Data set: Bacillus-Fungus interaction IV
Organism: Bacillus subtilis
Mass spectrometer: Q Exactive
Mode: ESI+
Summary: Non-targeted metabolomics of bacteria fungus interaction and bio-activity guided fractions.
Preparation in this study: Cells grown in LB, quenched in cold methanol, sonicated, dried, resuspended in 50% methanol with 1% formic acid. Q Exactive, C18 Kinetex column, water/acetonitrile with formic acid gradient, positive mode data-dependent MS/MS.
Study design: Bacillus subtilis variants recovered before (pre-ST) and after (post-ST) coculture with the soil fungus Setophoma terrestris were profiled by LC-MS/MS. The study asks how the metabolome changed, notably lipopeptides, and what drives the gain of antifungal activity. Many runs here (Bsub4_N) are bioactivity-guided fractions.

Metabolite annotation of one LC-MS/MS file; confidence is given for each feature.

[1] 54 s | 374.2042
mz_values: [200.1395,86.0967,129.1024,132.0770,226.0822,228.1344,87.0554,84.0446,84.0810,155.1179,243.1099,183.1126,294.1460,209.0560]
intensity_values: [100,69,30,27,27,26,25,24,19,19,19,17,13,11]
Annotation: Likely formula C15H27N5O6 ([M+H]+, ion C15H28N5O6+).
Peak assignments: 84.0446 = C4H6NO+; 84.0810 = C5H10N+; 86.0967 = C5H12N+; 87.0554 = C3H7N2O+; 129.1024 = C6H13N2O+; 132.0770 = C4H10N3O2+; 155.1179 = C8H15N2O+; 183.1126 = C9H15N2O2+; 200.1395 = C9H18N3O2+; 226.0822 = C9H12N3O4+; 228.1344 = C10H18N3O3+; 243.1099 = C9H15N4O4+; 294.1460 = C14H20N3O4+ (CH8N2O2 lost)
Ranked candidates for C15H27N5O6 [M+H]+: Asn-Ile-Gln, CCC(C)C(NC(=O)C(N)CC(N)=O)C(=O)NC(CCC(N)=O)C(=O)O (6%); Asn-Leu-Gln, CC(C)CC(NC(=O)C(N)CC(N)=O)C(=O)NC(CCC(N)=O)C(=O)O (5%); Leu-Asn-Gln, CC(C)CC(N)C(=O)NC(CC(N)=O)C(=O)NC(CCC(N)=O)C(=O)O (3%); something else (86%)

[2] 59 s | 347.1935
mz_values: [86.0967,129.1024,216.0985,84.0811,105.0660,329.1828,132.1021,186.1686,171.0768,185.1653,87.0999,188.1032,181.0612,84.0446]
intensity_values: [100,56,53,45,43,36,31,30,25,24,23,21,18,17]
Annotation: Likely formula C14H26N4O6 ([M+H]+, ion C14H27N4O6+).
Peak assignments: 84.0446 = C4H6NO+; 84.0811 = C5H10N+; 86.0967 = C5H12N+; 105.0660 = C3H9N2O2+; 129.1024 = C6H13N2O+; 132.1021 = C6H14NO2+; 171.0768 = C7H11N2O3+; 181.0612 = C8H9N2O3+; 185.1653 = C10H21N2O+; 188.1032 = C7H14N3O3+; 216.0985 = C8H14N3O4+; 329.1828 = C14H25N4O5+ (H2O lost)

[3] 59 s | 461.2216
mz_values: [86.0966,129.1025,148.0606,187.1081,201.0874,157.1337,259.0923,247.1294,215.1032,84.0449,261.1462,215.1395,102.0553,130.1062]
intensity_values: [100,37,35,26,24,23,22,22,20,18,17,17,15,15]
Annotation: Likely formula C19H32N4O9 ([M+H]+, ion C19H33N4O9+). Likely class: Polypeptides.
Peak assignments: 84.0449 = C4H6NO+; 86.0966 = C5H12N+; 102.0553 = C4H8NO2+; 129.1025 = C6H13N2O+; 148.0606 = C5H10NO4+; 157.1337 = C8H17N2O+; 187.1081 = C8H15N2O3+; 201.0874 = C8H13N2O4+; 215.1032 = C9H15N2O4+; 215.1395 = C10H19N2O3+; 247.1294 = C10H19N2O5+; 259.0923 = C10H15N2O6+

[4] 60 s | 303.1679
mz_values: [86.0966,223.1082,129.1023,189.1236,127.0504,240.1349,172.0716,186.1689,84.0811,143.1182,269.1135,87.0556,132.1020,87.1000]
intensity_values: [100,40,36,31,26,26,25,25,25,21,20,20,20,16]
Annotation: Likely formula C12H22N4O5 ([M+H]+, ion C12H23N4O5+).
Peak assignments: 84.0811 = C5H10N+; 86.0966 = C5H12N+; 87.0556 = C3H7N2O+; 127.0504 = C5H7N2O2+; 129.1023 = C6H13N2O+; 132.1020 = C6H14NO2+; 143.1182 = C7H15N2O+; 172.0716 = C6H10N3O3+; 189.1236 = C8H17N2O3+; 223.1082 = C11H15N2O3+ (CH8N2O2 lost); 240.1349 = C11H18N3O3+ (CH5NO2 lost)
Ranked candidates for C12H22N4O5 [M+H]+: Asn-Gly-Ile, CCC(C)C(NC(=O)CNC(=O)C(N)CC(N)=O)C(=O)O (11%); Asn-Gly-Leu, CC(C)CC(NC(=O)CNC(=O)C(N)CC(N)=O)C(=O)O (6%); something else (83%)

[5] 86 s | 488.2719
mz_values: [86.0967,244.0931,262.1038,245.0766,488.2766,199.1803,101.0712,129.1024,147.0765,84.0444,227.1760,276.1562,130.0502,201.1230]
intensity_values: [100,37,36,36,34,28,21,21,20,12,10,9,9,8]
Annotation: Likely formula C21H37N5O8 ([M+H]+, ion C21H38N5O8+).
Peak assignments: 84.0444 = C4H6NO+; 86.0967 = C5H12N+; 101.0712 = C4H9N2O+; 129.1024 = C6H13N2O+; 130.0502 = C5H8NO3+; 147.0765 = C5H11N2O3+; 199.1803 = C11H23N2O+; 201.1230 = C9H17N2O3+; 227.1760 = C12H23N2O2+; 244.0931 = C9H14N3O5+; 245.0766 = C9H13N2O6+; 262.1038 = C9H16N3O6+; 276.1562 = C11H22N3O5+; 488.2766 = C21H38N5O8+ (precursor)

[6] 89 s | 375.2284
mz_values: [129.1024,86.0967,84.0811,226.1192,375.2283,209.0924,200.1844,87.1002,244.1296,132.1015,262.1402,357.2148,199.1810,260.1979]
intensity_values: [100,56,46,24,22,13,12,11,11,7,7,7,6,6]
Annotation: Formula C21H30N2O4 ([M+H]+), rings plus double bonds: 8. No structure assigned.
Peak assignments: 84.0811 = C5H10N+; 86.0967 = C5H12N+; 129.1024 = C6H13N2O+; 132.1015 = C6H14NO2+; 199.1810 = C11H23N2O+; 209.0924 = C10H13N2O3+; 226.1192 = C12H18O4+•; 375.2283 = C21H31N2O4+ (precursor)

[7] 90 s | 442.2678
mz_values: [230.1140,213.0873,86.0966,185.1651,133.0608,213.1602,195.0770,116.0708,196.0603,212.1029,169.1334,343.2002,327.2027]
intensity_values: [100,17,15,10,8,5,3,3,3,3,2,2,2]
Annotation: Likely formula C20H35N5O6 ([M+H]+, ion C20H36N5O6+).
Peak assignments: 86.0966 = C5H12N+; 133.0608 = C4H9N2O3+; 185.1651 = C10H21N2O+; 213.0873 = C9H13N2O4+; 213.1602 = C11H21N2O2+; 230.1140 = C9H16N3O4+
Ranked candidates for C20H35N5O6 [M+H]+: CCC(C)C(N)C(=O)NC(C(=O)N1CCCC1C(=O)NC(CC(N)=O)C(=O)O)C(C)C (in silico) (10%); CC(C)CC(N)C(=O)NC(C(=O)N1CCCC1C(=O)NC(CC(N)=O)C(=O)O)C(C)C (in silico) (7%); something else (83%)

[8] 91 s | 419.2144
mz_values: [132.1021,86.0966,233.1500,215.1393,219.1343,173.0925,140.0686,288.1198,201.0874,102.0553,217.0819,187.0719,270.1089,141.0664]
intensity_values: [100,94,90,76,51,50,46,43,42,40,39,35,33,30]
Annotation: Likely formula C17H30N4O8 ([M+H]+, ion C17H31N4O8+).
Peak assignments: 86.0966 = C5H12N+; 102.0553 = C4H8NO2+; 132.1021 = C6H14NO2+; 140.0686 = C5H8N4O+•; 141.0664 = C6H9N2O2+; 173.0925 = C7H13N2O3+; 187.0719 = C7H11N2O4+; 201.0874 = C8H13N2O4+; 215.1393 = C10H19N2O3+; 217.0819 = C8H13N2O5+; 219.1343 = C9H19N2O4+; 233.1500 = C10H21N2O4+; 270.1089 = C11H16N3O5+; 288.1198 = C11H18N3O6+

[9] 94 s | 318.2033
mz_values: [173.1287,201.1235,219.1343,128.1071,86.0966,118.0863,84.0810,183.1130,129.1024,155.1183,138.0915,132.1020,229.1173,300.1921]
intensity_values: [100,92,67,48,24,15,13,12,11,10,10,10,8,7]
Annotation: Likely formula C14H27N3O5 ([M+H]+, ion C14H28N3O5+).
Peak assignments: 84.0810 = C5H10N+; 86.0966 = C5H12N+; 118.0863 = C5H12NO2+; 128.1071 = C7H14NO+; 129.1024 = C6H13N2O+; 132.1020 = C6H14NO2+; 138.0915 = C8H12NO+; 155.1183 = C8H15N2O+; 173.1287 = C8H17N2O2+; 183.1130 = C9H15N2O2+; 201.1235 = C9H17N2O3+; 219.1343 = C9H19N2O4+ (C5H9NO lost); 300.1921 = C14H26N3O4+ (H2O lost)
Ranked candidates for C14H27N3O5 [M+H]+: Val-Thr-Val, CC(C)C(N)C(=O)NC(C(=O)NC(C(=O)O)C(C)C)C(C)O (24%); something else (76%)

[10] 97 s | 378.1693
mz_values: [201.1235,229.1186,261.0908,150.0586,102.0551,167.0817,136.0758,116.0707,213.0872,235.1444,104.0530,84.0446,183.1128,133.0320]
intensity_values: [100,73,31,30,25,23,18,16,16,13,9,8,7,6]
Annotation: Likely formula C15H27N3O6S ([M+H]+, ion C15H28N3O6S+).
Peak assignments: 84.0446 = C4H6NO+; 102.0551 = C4H8NO2+; 104.0530 = C4H10NS+; 116.0707 = C5H10NO2+; 133.0320 = C5H9O2S+; 136.0758 = C8H10NO+; 150.0586 = C5H12NO2S+; 167.0817 = C8H11N2O2+; 183.1128 = C9H15N2O2+; 201.1235 = C9H17N2O3+; 213.0872 = C9H13N2O4+; 229.1186 = C10H17N2O4+; 235.1444 = C13H19N2O2+; 261.0908 = C10H17N2O4S+
Ranked candidates for C15H27N3O6S [M+H]+: Val-Glu-Met, CSCCC(NC(=O)C(CCC(=O)O)NC(=O)C(N)C(C)C)C(=O)O (44%); Glu-Val-Met, CSCCC(NC(=O)C(NC(=O)C(N)CCC(=O)O)C(C)C)C(=O)O (3%); something else (53%)

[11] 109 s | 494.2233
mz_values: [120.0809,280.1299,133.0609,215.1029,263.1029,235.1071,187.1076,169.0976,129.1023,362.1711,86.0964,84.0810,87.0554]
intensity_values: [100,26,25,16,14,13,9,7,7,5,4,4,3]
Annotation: Likely formula C22H31N5O8 ([M+H]+, ion C22H32N5O8+).
Peak assignments: 120.0809 = C8H10N+; 129.1023 = C6H13N2O+; 133.0609 = C4H9N2O3+; 169.0976 = C8H13N2O2+; 187.1076 = C8H15N2O3+; 215.1029 = C9H15N2O4+; 235.1071 = C12H15N2O3+; 263.1029 = C13H15N2O4+; 280.1299 = C13H18N3O4+; 362.1711 = C18H24N3O5+

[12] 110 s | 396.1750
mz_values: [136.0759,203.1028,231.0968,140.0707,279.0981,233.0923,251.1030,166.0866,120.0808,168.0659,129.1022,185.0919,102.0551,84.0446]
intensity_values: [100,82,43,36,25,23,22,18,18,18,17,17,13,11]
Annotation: Likely formula C18H25N3O7 ([M+H]+, ion C18H26N3O7+).
Peak assignments: 84.0446 = C4H6NO+; 102.0551 = C4H8NO2+; 120.0808 = C8H10N+; 129.1022 = C6H13N2O+; 136.0759 = C8H10NO+; 140.0707 = C7H10NO2+; 166.0866 = C9H12NO2+; 168.0659 = C8H10NO3+; 185.0919 = C8H13N2O3+; 203.1028 = C8H15N2O4+; 231.0968 = C9H15N2O5+; 233.0923 = C12H13N2O3+; 251.1030 = C12H15N2O4+; 279.0981 = C13H15N2O5+

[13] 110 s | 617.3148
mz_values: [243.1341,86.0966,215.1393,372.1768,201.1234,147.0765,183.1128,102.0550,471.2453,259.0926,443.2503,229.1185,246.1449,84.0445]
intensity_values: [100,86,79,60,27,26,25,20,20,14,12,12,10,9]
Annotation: Likely formula C26H44N6O11 ([M+H]+, ion C26H45N6O11+).
Peak assignments: 84.0445 = C4H6NO+; 86.0966 = C5H12N+; 102.0550 = C4H8NO2+; 147.0765 = C5H11N2O3+; 183.1128 = C9H15N2O2+; 201.1234 = C9H17N2O3+; 215.1393 = C10H19N2O3+; 229.1185 = C10H17N2O4+; 243.1341 = C11H19N2O4+; 246.1449 = C10H20N3O4+; 259.0926 = C10H15N2O6+; 372.1768 = C16H26N3O7+; 471.2453 = C21H35N4O8+

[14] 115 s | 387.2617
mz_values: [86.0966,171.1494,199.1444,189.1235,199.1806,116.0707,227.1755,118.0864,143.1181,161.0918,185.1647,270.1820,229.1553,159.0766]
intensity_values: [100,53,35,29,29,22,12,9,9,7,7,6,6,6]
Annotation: Likely formula C18H34N4O5 ([M+H]+, ion C18H35N4O5+). Likely class: Polypeptides.
Peak assignments: 86.0966 = C5H12N+; 116.0707 = C5H10NO2+; 118.0864 = C5H12NO2+; 143.1181 = C7H15N2O+; 159.0766 = C6H11N2O3+; 161.0918 = C6H13N2O3+; 171.1494 = C9H19N2O+; 185.1647 = C10H21N2O+; 189.1235 = C8H17N2O3+; 199.1444 = C10H19N2O2+; 199.1806 = C11H23N2O+; 227.1755 = C12H23N2O2+; 229.1553 = C11H21N2O3+; 270.1820 = C13H24N3O3+

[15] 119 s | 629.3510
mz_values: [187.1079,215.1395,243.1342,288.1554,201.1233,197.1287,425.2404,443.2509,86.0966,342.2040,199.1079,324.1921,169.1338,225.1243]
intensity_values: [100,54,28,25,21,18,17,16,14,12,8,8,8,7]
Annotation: Likely formula C28H48N6O10 ([M+H]+, ion C28H49N6O10+).
Peak assignments: 86.0966 = C5H12N+; 169.1338 = C9H17N2O+; 187.1079 = C8H15N2O3+; 197.1287 = C10H17N2O2+; 199.1079 = C9H15N2O3+; 201.1233 = C9H17N2O3+; 215.1395 = C10H19N2O3+; 225.1243 = C11H17N2O3+; 243.1342 = C11H19N2O4+; 288.1554 = C12H22N3O5+; 324.1921 = C16H26N3O4+; 443.2509 = C20H35N4O7+

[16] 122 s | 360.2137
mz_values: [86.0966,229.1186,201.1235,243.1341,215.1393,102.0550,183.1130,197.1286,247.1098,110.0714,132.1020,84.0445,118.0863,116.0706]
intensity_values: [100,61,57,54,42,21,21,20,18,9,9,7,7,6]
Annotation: Likely formula C16H29N3O6 ([M+H]+, ion C16H30N3O6+).
Peak assignments: 84.0445 = C4H6NO+; 86.0966 = C5H12N+; 102.0550 = C4H8NO2+; 110.0714 = C5H8N3+; 116.0706 = C5H10NO2+; 118.0863 = C5H12NO2+; 132.1020 = C6H14NO2+; 183.1130 = C9H15N2O2+; 197.1286 = C10H17N2O2+; 201.1235 = C9H17N2O3+; 215.1393 = C10H19N2O3+; 229.1186 = C10H17N2O4+; 243.1341 = C11H19N2O4+

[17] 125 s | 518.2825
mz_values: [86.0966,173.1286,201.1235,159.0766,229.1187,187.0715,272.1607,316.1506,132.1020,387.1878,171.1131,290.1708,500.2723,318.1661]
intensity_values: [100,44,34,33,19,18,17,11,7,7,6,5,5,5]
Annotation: Likely formula C22H39N5O9 ([M+H]+, ion C22H40N5O9+).
Peak assignments: 86.0966 = C5H12N+; 132.1020 = C6H14NO2+; 159.0766 = C6H11N2O3+; 171.1131 = C8H15N2O2+; 173.1286 = C8H17N2O2+; 187.0715 = C7H11N2O4+; 201.1235 = C9H17N2O3+; 229.1187 = C10H17N2O4+; 272.1607 = C12H22N3O4+; 290.1708 = C12H24N3O5+; 316.1506 = C13H22N3O6+; 318.1661 = C13H24N3O6+; 387.1878 = C16H27N4O7+; 500.2723 = C22H38N5O8+ (H2O lost)

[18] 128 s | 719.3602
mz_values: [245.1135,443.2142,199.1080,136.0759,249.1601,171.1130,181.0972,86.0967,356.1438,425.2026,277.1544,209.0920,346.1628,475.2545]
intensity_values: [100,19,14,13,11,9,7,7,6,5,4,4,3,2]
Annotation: Likely formula C34H50N6O11 ([M+H]+, ion C34H51N6O11+). Likely class: Polypeptides.
Peak assignments: 86.0967 = C5H12N+; 136.0759 = C8H10NO+; 171.1130 = C8H15N2O2+; 181.0972 = C9H13N2O2+; 199.1080 = C9H15N2O3+; 245.1135 = C10H17N2O5+; 249.1601 = C14H21N2O2+; 356.1438 = C27H18N+; 443.2142 = C19H31N4O8+

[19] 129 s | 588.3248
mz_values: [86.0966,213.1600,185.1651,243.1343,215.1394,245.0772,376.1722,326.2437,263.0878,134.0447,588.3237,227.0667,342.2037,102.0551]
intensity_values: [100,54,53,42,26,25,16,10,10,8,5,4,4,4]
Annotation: Likely formula C26H45N5O10 ([M+H]+, ion C26H46N5O10+). Likely class: Polypeptides.
Peak assignments: 86.0966 = C5H12N+; 134.0447 = C4H8NO4+; 185.1651 = C10H21N2O+; 213.1600 = C11H21N2O2+; 215.1394 = C10H19N2O3+; 227.0667 = C9H11N2O5+; 243.1343 = C11H19N2O4+; 245.0772 = C9H13N2O6+; 263.0878 = C9H15N2O7+; 326.2437 = C17H32N3O3+; 376.1722 = C15H26N3O8+; 588.3237 = C26H46N5O10+ (precursor)

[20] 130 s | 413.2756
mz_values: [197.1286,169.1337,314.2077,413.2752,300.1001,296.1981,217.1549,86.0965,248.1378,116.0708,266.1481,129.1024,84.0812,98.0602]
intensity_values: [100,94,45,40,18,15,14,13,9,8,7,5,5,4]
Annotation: Likely formula C20H36N4O5 ([M+H]+, ion C20H37N4O5+).
Peak assignments: 84.0812 = C5H10N+; 86.0965 = C5H12N+; 98.0602 = C5H8NO+; 116.0708 = C5H10NO2+; 129.1024 = C6H13N2O+; 169.1337 = C9H17N2O+; 197.1286 = C10H17N2O2+; 217.1549 = C10H21N2O3+; 296.1981 = C15H26N3O3+; 314.2077 = C15H28N3O4+ (C5H9NO lost); 413.2752 = C20H37N4O5+ (precursor)
Ranked candidates for C20H36N4O5 [M+H]+: CC(C)C(NC(=O)C(NC(=O)C(NC(=O)C1CCCN1)C(C)C)C(C)C)C(=O)O (in silico) (19%); something else (81%)

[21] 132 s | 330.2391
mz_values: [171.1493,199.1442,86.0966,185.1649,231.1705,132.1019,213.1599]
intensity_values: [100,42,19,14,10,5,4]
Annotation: Likely formula C16H31N3O4 ([M+H]+, ion C16H32N3O4+).
Peak assignments: 86.0966 = C5H12N+; 132.1019 = C6H14NO2+; 171.1493 = C9H19N2O+; 185.1649 = C10H21N2O+; 199.1442 = C10H19N2O2+; 213.1599 = C11H21N2O2+; 231.1705 = C11H23N2O3+ (C5H9NO lost)
Ranked candidates for C16H31N3O4 [M+H]+: Val-Val-Ile, CCC(C)C(NC(=O)C(NC(=O)C(N)C(C)C)C(C)C)C(=O)O (25%); Val-Val-Leu, CC(C)CC(NC(=O)C(NC(=O)C(N)C(C)C)C(C)C)C(=O)O (16%); something else (59%)

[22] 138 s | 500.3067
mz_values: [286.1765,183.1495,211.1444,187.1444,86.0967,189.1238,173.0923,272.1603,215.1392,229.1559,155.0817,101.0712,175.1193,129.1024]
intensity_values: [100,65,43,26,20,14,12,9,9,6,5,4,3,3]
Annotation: Likely formula C23H41N5O7 ([M+H]+, ion C23H42N5O7+).
Peak assignments: 86.0967 = C5H12N+; 155.0817 = C7H11N2O2+; 173.0923 = C7H13N2O3+; 183.1495 = C10H19N2O+; 187.1444 = C9H19N2O2+; 189.1238 = C8H17N2O3+; 211.1444 = C11H19N2O2+; 215.1392 = C10H19N2O3+; 229.1559 = C11H21N2O3+; 272.1603 = C12H22N3O4+; 286.1765 = C13H24N3O4+

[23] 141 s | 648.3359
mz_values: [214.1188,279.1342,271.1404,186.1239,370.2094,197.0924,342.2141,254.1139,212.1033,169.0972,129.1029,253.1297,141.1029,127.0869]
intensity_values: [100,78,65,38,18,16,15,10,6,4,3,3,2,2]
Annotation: Likely formula C30H45N7O9 ([M+H]+, ion C30H46N7O9+). Likely class: Polypeptides.
Peak assignments: 186.1239 = C8H16N3O2+; 197.0924 = C9H13N2O3+; 212.1033 = C9H14N3O3+; 214.1188 = C9H16N3O3+; 254.1139 = C11H16N3O4+; 271.1404 = C11H19N4O4+; 279.1342 = C14H19N2O4+; 370.2094 = C16H28N5O5+
Ranked candidates for C30H45N7O9 [M+H]+: CC(C)C(NC(=O)C(N)CC(N)=O)C(=O)NCC(=O)NC(C(=O)N1CCCC1C(=O)NC(Cc1ccc(O)cc1)C(=O)O)C(C)C (in silico) (22%); something else (78%)

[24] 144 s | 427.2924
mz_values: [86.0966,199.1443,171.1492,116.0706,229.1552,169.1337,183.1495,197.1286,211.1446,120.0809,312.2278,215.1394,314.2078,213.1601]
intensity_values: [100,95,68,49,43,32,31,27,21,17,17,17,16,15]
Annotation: Likely formula C21H38N4O5 ([M+H]+, ion C21H39N4O5+).
Peak assignments: 86.0966 = C5H12N+; 116.0706 = C5H10NO2+; 120.0809 = C8H10N+; 169.1337 = C9H17N2O+; 171.1492 = C9H19N2O+; 183.1495 = C10H19N2O+; 197.1286 = C10H17N2O2+; 199.1443 = C10H19N2O2+; 211.1446 = C11H19N2O2+; 213.1601 = C11H21N2O2+; 215.1394 = C10H19N2O3+; 229.1552 = C11H21N2O3+; 312.2278 = C16H30N3O3+; 314.2078 = C15H28N3O4+

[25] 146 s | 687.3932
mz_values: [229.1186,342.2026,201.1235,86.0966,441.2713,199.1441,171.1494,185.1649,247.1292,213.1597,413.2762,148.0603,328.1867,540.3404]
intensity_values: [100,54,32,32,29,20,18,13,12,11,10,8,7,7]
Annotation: Likely formula C31H54N6O11 ([M+H]+, ion C31H55N6O11+).
Peak assignments: 86.0966 = C5H12N+; 148.0603 = C5H10NO4+; 171.1494 = C9H19N2O+; 185.1649 = C10H21N2O+; 199.1441 = C10H19N2O2+; 201.1235 = C9H17N2O3+; 213.1597 = C11H21N2O2+; 229.1186 = C10H17N2O4+; 247.1292 = C10H19N2O5+; 328.1867 = C15H26N3O5+; 342.2026 = C16H28N3O5+

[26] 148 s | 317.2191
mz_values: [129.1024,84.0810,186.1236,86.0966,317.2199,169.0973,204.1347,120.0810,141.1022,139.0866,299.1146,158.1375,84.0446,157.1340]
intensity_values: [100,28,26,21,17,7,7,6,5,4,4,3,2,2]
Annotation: Likely formula C14H28N4O4 ([M+H]+, ion C14H29N4O4+).
Peak assignments: 84.0810 = C5H10N+; 86.0966 = C5H12N+; 120.0810 = C8H10N+; 129.1024 = C6H13N2O+; 141.1022 = C7H13N2O+; 169.0973 = C8H13N2O2+; 186.1236 = C8H16N3O2+; 204.1347 = C8H18N3O3+; 317.2199 = C14H29N4O4+ (precursor)
Ranked candidates for C14H28N4O4 [M+H]+: Gly-Lys-Leu, CC(C)CC(NC(=O)C(CCCCN)NC(=O)CN)C(=O)O (6%); Gly-Lys-Ile, CCC(C)C(NC(=O)C(CCCCN)NC(=O)CN)C(=O)O (4%); something else (90%)

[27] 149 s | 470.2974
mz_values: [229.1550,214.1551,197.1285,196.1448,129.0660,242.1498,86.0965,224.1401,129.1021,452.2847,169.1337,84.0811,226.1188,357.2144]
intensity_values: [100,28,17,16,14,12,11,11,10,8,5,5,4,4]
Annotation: Likely formula C22H39N5O6 ([M+H]+, ion C22H40N5O6+).
Peak assignments: 84.0811 = C5H10N+; 86.0965 = C5H12N+; 129.0660 = C5H9N2O2+; 129.1021 = C6H13N2O+; 169.1337 = C9H17N2O+; 196.1448 = C10H18N3O+; 197.1285 = C10H17N2O2+; 214.1551 = C10H20N3O2+; 224.1401 = C11H18N3O2+; 226.1188 = C10H16N3O3+; 229.1550 = C11H21N2O3+; 242.1498 = C11H20N3O3+; 357.2144 = C16H29N4O5+

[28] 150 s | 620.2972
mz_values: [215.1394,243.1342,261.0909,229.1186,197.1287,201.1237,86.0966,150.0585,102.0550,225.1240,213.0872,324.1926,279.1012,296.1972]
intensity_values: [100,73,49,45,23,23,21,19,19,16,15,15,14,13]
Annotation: Likely formula C26H45N5O10S ([M+H]+, ion C26H46N5O10S+).
Peak assignments: 86.0966 = C5H12N+; 102.0550 = C4H8NO2+; 150.0585 = C5H12NO2S+; 197.1287 = C10H17N2O2+; 201.1237 = C9H17N2O3+; 213.0872 = C9H13N2O4+; 215.1394 = C10H19N2O3+; 225.1240 = C11H17N2O3+; 229.1186 = C10H17N2O4+; 243.1342 = C11H19N2O4+; 296.1972 = C15H26N3O3+; 324.1926 = C16H26N3O4+

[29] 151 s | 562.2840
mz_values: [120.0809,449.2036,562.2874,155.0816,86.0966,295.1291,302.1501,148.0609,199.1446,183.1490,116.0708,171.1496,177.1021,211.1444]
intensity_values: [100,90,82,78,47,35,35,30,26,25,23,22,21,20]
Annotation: Likely formula C27H39N5O8 ([M+H]+, ion C27H40N5O8+).
Peak assignments: 86.0966 = C5H12N+; 116.0708 = C5H10NO2+; 120.0809 = C8H10N+; 148.0609 = C5H10NO4+; 155.0816 = C7H11N2O2+; 171.1496 = C9H19N2O+; 177.1021 = C10H13N2O+; 183.1490 = C10H19N2O+; 199.1446 = C10H19N2O2+; 211.1444 = C11H19N2O2+; 295.1291 = C14H19N2O5+; 302.1501 = C16H20N3O3+; 449.2036 = C21H29N4O7+; 562.2874 = C27H40N5O8+ (precursor)
Ranked candidates for C27H39N5O8 [M+H]+: CC(C)CC(N)C(=O)N1CCCC1C(=O)NCC(=O)NC(Cc1ccccc1)C(=O)NC(CCC(=O)O)C(=O)O (in silico) (7%); CCC(C)C(N)C(=O)N1CCCC1C(=O)NCC(=O)NC(Cc1ccccc1)C(=O)NC(CCC(=O)O)C(=O)O (in silico) (4%); something else (89%)

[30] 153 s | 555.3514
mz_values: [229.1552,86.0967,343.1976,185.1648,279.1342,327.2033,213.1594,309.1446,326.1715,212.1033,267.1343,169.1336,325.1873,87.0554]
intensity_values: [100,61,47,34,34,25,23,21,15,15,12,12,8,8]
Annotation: Likely formula C26H46N6O7 ([M+H]+, ion C26H47N6O7+).
Peak assignments: 86.0967 = C5H12N+; 87.0554 = C3H7N2O+; 169.1336 = C9H17N2O+; 185.1648 = C10H21N2O+; 212.1033 = C9H14N3O3+; 213.1594 = C11H21N2O2+; 229.1552 = C11H21N2O3+; 267.1343 = C13H19N2O4+; 279.1342 = C14H19N2O4+; 309.1446 = C15H21N2O5+; 325.1873 = C15H25N4O4+; 326.1715 = C15H24N3O5+; 327.2033 = C15H27N4O4+; 343.1976 = C15H27N4O5+
